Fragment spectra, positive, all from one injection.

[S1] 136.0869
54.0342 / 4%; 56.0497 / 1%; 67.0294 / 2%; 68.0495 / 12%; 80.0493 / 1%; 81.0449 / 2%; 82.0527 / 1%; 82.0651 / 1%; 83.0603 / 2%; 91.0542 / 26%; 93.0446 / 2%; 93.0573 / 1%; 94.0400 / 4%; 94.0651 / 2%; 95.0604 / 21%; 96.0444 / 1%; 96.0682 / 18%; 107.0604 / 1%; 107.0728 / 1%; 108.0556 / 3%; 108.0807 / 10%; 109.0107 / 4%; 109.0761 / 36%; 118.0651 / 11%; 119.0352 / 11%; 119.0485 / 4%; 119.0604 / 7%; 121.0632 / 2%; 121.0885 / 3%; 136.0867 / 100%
Fragment formulas: 109.0761 C6H9N2+, 95.0604 C5H7N2+, 68.0495 C4H6N+. The ion is C7H10N3+. tR 334 s.

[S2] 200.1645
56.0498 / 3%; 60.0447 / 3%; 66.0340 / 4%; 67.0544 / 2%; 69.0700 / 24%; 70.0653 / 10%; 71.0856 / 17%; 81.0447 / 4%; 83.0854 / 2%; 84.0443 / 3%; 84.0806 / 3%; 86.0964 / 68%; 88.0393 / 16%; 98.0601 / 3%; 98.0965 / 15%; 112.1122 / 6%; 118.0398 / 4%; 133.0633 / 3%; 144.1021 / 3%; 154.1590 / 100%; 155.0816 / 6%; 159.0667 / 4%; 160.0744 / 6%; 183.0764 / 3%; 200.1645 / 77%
Peaks explained: 154.1590 C10H20N+, 98.0965 C6H12N+, 88.0393 C3H6NO2+, 86.0964 C5H12N+, 71.0856 C5H11+, 69.0700 C5H9+. The ion is C11H22NO2+. Likely class: Carboxylic acids and derivatives. tR 335 s.

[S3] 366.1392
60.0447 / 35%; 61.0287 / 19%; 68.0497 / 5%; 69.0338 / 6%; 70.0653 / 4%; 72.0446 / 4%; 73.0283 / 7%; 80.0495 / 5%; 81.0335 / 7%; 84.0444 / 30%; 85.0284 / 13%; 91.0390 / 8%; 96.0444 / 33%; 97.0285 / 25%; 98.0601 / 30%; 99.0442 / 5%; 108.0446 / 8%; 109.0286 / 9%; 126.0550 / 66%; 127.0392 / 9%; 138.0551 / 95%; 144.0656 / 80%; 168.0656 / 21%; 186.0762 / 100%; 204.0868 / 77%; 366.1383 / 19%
Main product ions: 186.0762 C8H12NO4+, 144.0656 C6H10NO3+, 138.0551 C7H8NO2+. The ion is C14H24NO10+. tR 335 s.

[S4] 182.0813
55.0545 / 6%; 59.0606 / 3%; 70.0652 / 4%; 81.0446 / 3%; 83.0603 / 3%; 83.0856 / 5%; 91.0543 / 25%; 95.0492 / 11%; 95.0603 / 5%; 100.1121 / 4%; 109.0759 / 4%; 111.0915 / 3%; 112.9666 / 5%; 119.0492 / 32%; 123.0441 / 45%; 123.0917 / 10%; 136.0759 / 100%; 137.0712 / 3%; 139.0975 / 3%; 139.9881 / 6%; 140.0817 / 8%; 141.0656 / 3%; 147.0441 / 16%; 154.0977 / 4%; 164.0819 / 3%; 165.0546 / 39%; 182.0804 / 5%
Fragments: 165.0546 C9H9O3+, 136.0759 C8H10NO+, 123.0441 C7H7O2+. The ion is C9H12NO3+. tR 336 s.

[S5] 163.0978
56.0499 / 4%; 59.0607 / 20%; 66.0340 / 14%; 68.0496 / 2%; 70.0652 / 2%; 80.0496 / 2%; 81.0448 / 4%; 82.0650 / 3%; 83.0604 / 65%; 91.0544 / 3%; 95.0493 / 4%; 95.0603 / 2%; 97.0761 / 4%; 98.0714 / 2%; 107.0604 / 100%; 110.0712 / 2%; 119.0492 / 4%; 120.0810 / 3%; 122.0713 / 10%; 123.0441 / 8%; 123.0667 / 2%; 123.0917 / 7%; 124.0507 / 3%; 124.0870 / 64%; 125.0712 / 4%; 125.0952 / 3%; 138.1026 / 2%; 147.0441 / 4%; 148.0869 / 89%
Tentative composition C8H11N4+. tR 336 s.

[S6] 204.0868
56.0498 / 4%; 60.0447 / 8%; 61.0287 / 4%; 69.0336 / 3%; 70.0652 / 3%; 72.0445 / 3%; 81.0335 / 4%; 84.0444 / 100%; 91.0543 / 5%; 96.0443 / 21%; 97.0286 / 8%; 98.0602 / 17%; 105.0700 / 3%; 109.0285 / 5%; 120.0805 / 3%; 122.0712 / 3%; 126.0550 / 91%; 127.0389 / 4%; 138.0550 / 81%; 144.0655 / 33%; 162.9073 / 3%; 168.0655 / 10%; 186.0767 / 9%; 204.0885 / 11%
Assigned ions: 138.0550 C7H8NO2+, 126.0550 C6H8NO2+, 84.0444 C4H6NO+. The ion is C8H14NO5+. tR 338 s.

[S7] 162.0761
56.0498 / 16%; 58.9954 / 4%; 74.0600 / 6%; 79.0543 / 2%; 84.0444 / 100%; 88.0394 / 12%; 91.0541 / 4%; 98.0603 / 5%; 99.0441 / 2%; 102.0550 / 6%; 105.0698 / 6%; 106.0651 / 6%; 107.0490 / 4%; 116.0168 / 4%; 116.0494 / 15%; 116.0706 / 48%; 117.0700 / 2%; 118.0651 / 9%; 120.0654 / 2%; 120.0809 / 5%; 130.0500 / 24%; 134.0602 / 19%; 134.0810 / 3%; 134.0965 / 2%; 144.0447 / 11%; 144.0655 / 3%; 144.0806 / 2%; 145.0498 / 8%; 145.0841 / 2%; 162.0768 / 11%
Fragments: 145.0498 C6H9O4+, 130.0500 C5H8NO3+, 116.0706 C5H10NO2+, 102.0550 C4H8NO2+, 84.0444 C4H6NO+, 56.0498 C3H6N+. [M+H]+ of C6H11NO4. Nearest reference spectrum Glutamic acid gamma methyl ester, COC(=O)CCC(N)C(=O)O; the fit is partial, so an isomer is as likely. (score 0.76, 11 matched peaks). tR 339 s.

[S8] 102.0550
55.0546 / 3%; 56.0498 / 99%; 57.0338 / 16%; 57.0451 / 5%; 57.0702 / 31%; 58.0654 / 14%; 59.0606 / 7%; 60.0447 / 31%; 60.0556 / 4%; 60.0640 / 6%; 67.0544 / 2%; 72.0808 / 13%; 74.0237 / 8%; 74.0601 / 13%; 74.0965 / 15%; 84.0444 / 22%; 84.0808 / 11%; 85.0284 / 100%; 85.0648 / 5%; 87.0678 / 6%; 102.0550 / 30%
Peaks explained: 85.0284 C4H5O2+, 84.0444 C4H6NO+, 60.0447 C2H6NO+, 58.0654 C3H8N+, 57.0338 C3H5O+, 56.0498 C3H6N+. The ion is C4H8NO2+. May be an in-source fragment. tR 340 s.

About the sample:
Source: Mus musculus
MS platform: Q Exactive
Preparation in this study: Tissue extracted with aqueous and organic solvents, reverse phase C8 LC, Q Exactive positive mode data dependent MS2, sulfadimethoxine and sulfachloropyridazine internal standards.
Material: small intestine contents
Time: 89 days post infection
Treatment: uninfected control
Method: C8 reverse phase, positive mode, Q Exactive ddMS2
Data set: Mice GIMap Small-Intestine Positive
Accession: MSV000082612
